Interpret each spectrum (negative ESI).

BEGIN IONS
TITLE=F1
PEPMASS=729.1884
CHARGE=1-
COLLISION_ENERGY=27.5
81.035 9 C5H5O-
83.014 10 C4H3O2-
95.050 11 C6H7O-
123.045 21 C7H7O2-
125.024 20 C6H5O3-
137.061 13 C8H9O2-
139.040 7 C7H7O3-
151.040 8 C8H7O3-
167.035 59 C8H7O4-
177.056 7 C10H9O3-
179.035 12 C9H7O4-
193.050 8
207.030 7 C10H7O5-
209.045 100 C10H9O5-
221.045 13 C11H9O5-
237.041 8 C11H9O6-
239.056 36 C11H11O6-
249.040 31 C12H9O6-
251.056 21 C12H11O6-
279.051 72 C13H11O7-
281.067 7 C13H13O7-
309.062 37 C14H13O8-
329.088 26 C14H17O9-
369.082 10
399.093 100 C17H19O11-
400.097 10
609.145 15
729.189 13 C31H37O20- (precursor)
END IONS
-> The ion is C31H37O20-.

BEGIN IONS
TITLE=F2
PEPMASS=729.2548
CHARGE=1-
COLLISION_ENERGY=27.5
95.014 7 C5H3O2-
109.030 14 C6H5O2-
121.030 12 C7H5O2-
122.038 5
123.009 8
123.045 7 C7H7O2-
136.017 17 C7H4O3-•
137.024 28 C7H5O3-
151.040 15 C8H7O3-
159.045 4 C10H7O2-
175.040 9 C10H7O3-
176.048 16 C10H8O3-•
187.040 7 C11H7O3-
342.110 5
343.118 26
357.134 61 C20H21O6-
358.137 7
371.113 100 C20H19O7-
372.117 13
729.247 5
END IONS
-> The ion is C40H41O13-.

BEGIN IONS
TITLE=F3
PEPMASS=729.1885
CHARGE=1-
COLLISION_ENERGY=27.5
81.035 9 C5H5O-
83.014 10 C4H3O2-
95.050 11 C6H7O-
111.009 6 C5H3O3-
123.045 18 C7H7O2-
125.024 19 C6H5O3-
137.061 14 C8H9O2-
139.040 6 C7H7O3-
151.040 8 C8H7O3-
167.035 53 C8H7O4-
179.035 11 C9H7O4-
193.051 7 C10H9O4-
195.030 7 C9H7O5-
209.046 83 C10H9O5-
221.045 11 C11H9O5-
237.040 7 C11H9O6-
239.056 29 C11H11O6-
249.040 23 C12H9O6-
251.056 19 C12H11O6-
279.051 66 C13H11O7-
309.062 33 C14H13O8-
329.088 23 C14H17O9-
369.082 11 C16H17O10-
381.083 7 C17H17O10-
399.093 100 C17H19O11-
400.097 10
609.147 16 C27H29O16-
729.188 17 C31H37O20- (precursor)
END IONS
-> The ion is C31H37O20-.

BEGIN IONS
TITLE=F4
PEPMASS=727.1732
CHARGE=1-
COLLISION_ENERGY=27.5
81.035 7 C5H5O-
83.014 6 C4H3O2-
95.050 9 C6H7O-
123.045 13 C7H7O2-
125.025 16 C6H5O3-
137.061 14 C8H9O2-
167.035 46 C8H7O4-
179.035 10 C9H7O4-
193.051 5 C10H9O4-
207.030 5 C10H7O5-
209.046 100 C10H9O5-
210.049 6
219.030 10 C11H7O5-
221.046 12 C11H9O5-
234.017 5
239.056 29 C11H11O6-
247.025 10 C12H7O6-
248.032 4
249.041 15 C12H9O6-
277.035 23 C13H9O7-
279.051 6 C13H11O7-
307.046 8 C14H11O8-
329.088 38 C14H17O9-
367.067 18 C16H15O10-
397.078 89 C17H17O11-
398.081 9
577.120 9 C26H25O15-
697.163 7 C30H33O19- loss of CH2O
END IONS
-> The ion is C31H35O20-.

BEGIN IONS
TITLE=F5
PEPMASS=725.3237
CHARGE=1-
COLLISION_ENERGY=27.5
59.014 100 C2H3O2-
71.014 7 C3H3O2-
73.029 4 C3H5O2-
85.029 6 C4H5O2-
101.024 10 C4H5O3-
113.024 4 C5H5O3-
249.134 19 C11H21O6-
291.145 11 C13H23O7-
389.181 9
END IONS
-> Precursor ion composition C32H53O18-; no structure assigned.

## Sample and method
Organism listed for the study: Zanthoxylum armatum
MS platform: Q Exactive
Project: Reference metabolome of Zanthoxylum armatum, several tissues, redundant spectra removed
